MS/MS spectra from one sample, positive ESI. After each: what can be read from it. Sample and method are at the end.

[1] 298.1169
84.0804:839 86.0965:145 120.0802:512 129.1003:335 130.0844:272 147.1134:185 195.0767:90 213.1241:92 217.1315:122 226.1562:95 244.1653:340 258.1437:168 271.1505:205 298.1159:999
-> Ion formula C14H17N3NaO3+; adduct and structure open. Class: Carboxylic acids and derivatives. Another ion of the same compound would help confirm this. Eluted at 75 s.
Fragment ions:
- 84.0804 = C5H10N+
- 86.0965 = C5H12N+
- 120.0802 = C8H10N+ (loss of C6H7N2NaO3)
- 129.1003 = C6H13N2O+ (loss of C8H4NNaO2)
- 130.0844 = C6H12NO2+ (loss of C8H5N2NaO)
- 217.1315 = C13H17N2O+ (loss of CNNaO2)
- 298.1159 = precursor

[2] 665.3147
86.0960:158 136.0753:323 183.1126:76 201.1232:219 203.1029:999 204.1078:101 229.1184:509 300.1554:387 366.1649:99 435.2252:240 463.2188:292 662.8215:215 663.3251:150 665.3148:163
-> Ion C30H45N6O11+, likely [M+H]+ of C30H44N6O11; structure open. Class: Polypeptides. Eluted at 138 s.
Fragment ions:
- 86.0960 = C5H12N+
- 136.0753 = C8H10NO+
- 183.1126 = C9H15N2O2+
- 201.1232 = C9H17N2O3+
- 300.1554 = C13H22N3O5+
- 366.1649 = C17H24N3O6+
- 665.3148 = precursor

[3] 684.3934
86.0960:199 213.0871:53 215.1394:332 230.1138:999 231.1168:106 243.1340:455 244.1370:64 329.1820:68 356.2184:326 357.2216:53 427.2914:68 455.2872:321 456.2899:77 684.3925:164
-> Ion C31H54N7O10+, likely [M+H]+ of C31H53N7O10; structure open. Class: Carboxylic acids and derivatives. Eluted at 151 s.
Fragment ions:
- 86.0960 = C5H12N+
- 215.1394 = C10H19N2O3+
- 684.3925 = precursor

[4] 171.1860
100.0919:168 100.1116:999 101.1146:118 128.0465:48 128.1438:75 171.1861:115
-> Ion formula C10H23N2+; adduct and structure open. Eluted at 599 s.
Fragment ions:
- 100.1116 = C6H14N+ (loss of C4H9N)
- 128.1438 = C8H18N+ (loss of C2H5N)
- 171.1861 = precursor

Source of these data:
Source given for the study: Escherichia coli
Mass spectrometer: maXis 4G
Study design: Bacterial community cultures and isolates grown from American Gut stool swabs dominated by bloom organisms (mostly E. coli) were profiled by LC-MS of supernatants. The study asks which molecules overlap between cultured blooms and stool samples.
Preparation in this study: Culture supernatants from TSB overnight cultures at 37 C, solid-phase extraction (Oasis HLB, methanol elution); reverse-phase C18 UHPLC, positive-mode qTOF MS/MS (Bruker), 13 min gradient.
Material: culture supernatant
Medium: tryptic soy broth
Extract: solid-phase extraction, methanol eluate
Project: AMG Bloom Attack
